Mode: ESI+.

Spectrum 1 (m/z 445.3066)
strong (>30%): 133.0613 [C4H9N2O3+]
medium (5-30%): 81.0703 [C6H9+] 87.0561 [C3H7N2O+] 88.0401 [C3H6NO2+] 91.0547 [C7H7+] 93.0701 [C7H9+] 95.0858 [C7H11+] 105.0701 [C8H9+] 107.0857 [C8H11+] 116.0344 [C4H6NO3+] 117.0696 [C9H9+] 119.0854 [C9H11+] 121.0644 [C8H9O+] 121.1012 [C9H13+] 131.0859 [C10H11+] 133.1013 [C10H13+] 135.1170 [C10H15+] 145.1020 [C11H13+] 147.1171 [C11H15+] 159.1168 [C12H15+] 161.1333 [C12H17+] 173.1333 [C13H17+] 187.1488 [C14H19+]
weak (<5%): 79.0552 [C6H7+] 109.1014 [C8H13+] 143.0862 [C11H11+] 157.1024 [C12H13+] 171.1166 [C13H15+] 185.1342 215.1816 313.2530 [C22H33O+]
What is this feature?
[M+H]+ of FA 22:5 amide of asparagine, C26H40N2O4; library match, given at the level the spectrum supports. Class: N-acyl amide. tR 446 s.

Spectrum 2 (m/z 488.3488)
strong (>30%): 113.0713 [C5H9N2O+] 131.0859 [C10H11+] 145.1015 [C11H13+] 159.0769 [C6H11N2O3+]
medium (5-30%): 79.0547 [C6H7+] 81.0706 [C6H9+] 91.0548 [C7H7+] 93.0703 [C7H9+] 95.0862 [C7H11+] 105.0703 [C8H9+] 107.0860 [C8H11+] 109.1014 [C8H13+] 114.0554 [C5H8NO2+] 115.0867 [C5H11N2O+] 117.0702 [C9H9+] 119.0860 [C9H11+] 121.1015 [C9H13+] 129.0703 [C10H9+] 133.1015 [C10H13+] 135.1172 [C10H15+] 143.0858 [C11H11+] 147.1172 [C11H15+] 149.1324 [C11H17+] 157.1018 [C12H13+] 159.1171 [C12H15+] 160.0797 161.1328 [C12H17+] 171.1170 [C13H15+] 173.1332 [C13H17+] 175.1482 [C13H19+] 185.1332 [C14H17+] 187.1481 [C14H19+] 199.1487 [C15H19+] 201.1647 [C15H21+] 215.1799 [C16H23+] 313.2536 [C22H33O+]
What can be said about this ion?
Ion formula C28H46N3O4+; adduct and structure open. Likely class: Carboxylic acids and derivatives. tR 441 s.

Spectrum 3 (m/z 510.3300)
strong (>30%): 510.3311
medium (5-30%): 152.0797 [C5H11N3NaO+] 153.0639 [C5H10N2NaO2+] 198.0847 [C6H13N3NaO3+] 493.3058 [C28H42N2NaO4+] 494.3087
weak (<5%): 109.0756 [C6H9N2+] 123.0431 137.0680 138.0540 147.1148 154.0656 155.0778 163.0726 177.0860 181.0584 [C6H10N2NaO3+] 183.1181 [C14H15+] 185.1369 195.1032 199.0899 370.3122 [C25H40NO+] 439.3028 449.3140 [C27H42N2NaO2+] 450.3136 [C28H40N3O2+] 465.2895 467.3208 468.3875 469.3965 495.3115 508.3251
What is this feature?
Ion C28H45N3NaO4+, likely [M+Na]+ of C28H45N3O4; structure open. Likely class: Carboxylic acids and derivatives. Another ion of the same compound would help confirm this. tR 441 s.

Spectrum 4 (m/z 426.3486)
strong (>30%): 95.0610 [C5H7N2+] 112.0876 [C5H10N3+] 426.3497 [C27H44N3O+ (precursor)]
medium (5-30%): 96.0642 113.0912
weak (<5%): 424.3339
What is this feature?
Ion C27H44N3O+, likely [M+H]+ of C27H43N3O; structure open. Likely class: Fatty Acyls. tR 413 s.

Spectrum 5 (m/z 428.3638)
strong (>30%): 95.0604 [C5H7N2+] 112.0872 [C5H10N3+] 428.3644 [C27H46N3O+ (precursor)]
medium (5-30%): 91.0530 96.0643 116.0688 121.0993 144.0812 [C10H10N+] 145.0996 156.0755 173.1004 183.1171 [C14H15+]
weak (<5%): 105.0702 [C8H9+] 110.0733 119.0852 [C9H11+]
Identity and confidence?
Ion C27H46N3O+, likely [M+H]+ of C27H45N3O; structure open. Likely class: Fatty Acyls. tR 428 s.
Candidates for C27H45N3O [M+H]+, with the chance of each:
  histamine-C22:3, CCC=CCC=CCC=CCCCCCCCCCCCC(=O)NCCc1ncc[nH]1 (0.30)
  something else (0.70)

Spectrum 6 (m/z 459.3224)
strong (>30%): 130.0504 [C5H8NO3+]
medium (5-30%): 83.0613 [C4H7N2+] 84.0450 [C4H6NO+] 101.0707 [C4H9N2O+] 129.0666 [C5H9N2O2+] 131.0532 131.0855 [C10H11+] 133.1020 [C10H13+] 145.1012 [C11H13+] 147.0771 [C5H11N2O3+] 159.1168 [C12H15+]
weak (<5%): 91.0546 [C7H7+] 105.0705 [C8H9+] 119.0858 [C9H11+]
What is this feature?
Ion formula C27H43N2O4+; adduct and structure open. Likely class: Carboxylic acids and derivatives. tR 446 s.

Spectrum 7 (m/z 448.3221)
strong (>30%): 121.0653 [C8H9O+] 133.0617
medium (5-30%): 87.0551 88.0390 [C3H6NO2+] 91.0548 [C7H7+] 93.0708 [C7H9+] 95.0845 105.0688 107.0861 [C8H11+] 109.1009 [C8H13+] 116.0333 117.0709 [C9H9+] 119.0844 121.1006 122.0727 129.0697 [C10H9+] 131.0853 [C10H11+] 133.1025 [C10H13+] 134.0644 135.1151 138.0926 [C8H12NO+] 143.0860 [C11H11+] 145.1019 [C11H13+] 147.1183 [C11H15+] 149.1325 [C11H17+] 159.1160 160.1199 161.1321 [C12H17+] 171.1172 [C13H15+] 172.1198 173.1338 [C13H17+] 175.1153 185.1320 187.1485 [C14H19+] 199.1465 201.1659
Annotation?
Ion formula C30H42NO2+; adduct and structure open. tR 445 s.

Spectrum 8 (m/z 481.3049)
strong (>30%): 481.3038 [C27H42N2NaO4+ (precursor)]
medium (5-30%): 151.0491 [C5H8N2NaO2+] 152.0322 [C5H7NNaO3+] 169.0589 [C5H10N2NaO3+] 464.2798 [C27H39NNaO4+]
weak (<5%): 123.0523 123.0806 [C8H11O+] 124.0355 130.0508 [C5H8NO3+] 144.0821 [C10H10N+] 145.0860 170.0615 179.0688 [C8H12NaO3+] 334.2515 [C22H33NNa+] 436.2842 [C26H39NNaO3+] 463.2900 465.2804 479.2814
Annotation?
Ion C27H42N2NaO4+, likely [M+Na]+ of C27H42N2O4; structure open. Likely class: Carboxylic acids and derivatives. Another ion of the same compound would help confirm this. tR 445 s.

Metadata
MS platform: maXis
Study design: Crude synthetic mixtures of N-acyl amides, made with fatty acids of different chain lengths and unsaturation, were analysed by LC-MS/MS. The spectra serve as reference standards for reverse metabolomics searches of public datasets. There is no biological comparison.
Run type: standard
Material: synthetic N-acyl amide mixture from C22:5 fatty acid
Method: LC-MS/MS positive mode, maXis Q-ToF
Data set: Synthetic mixtures of acyl amides
Repository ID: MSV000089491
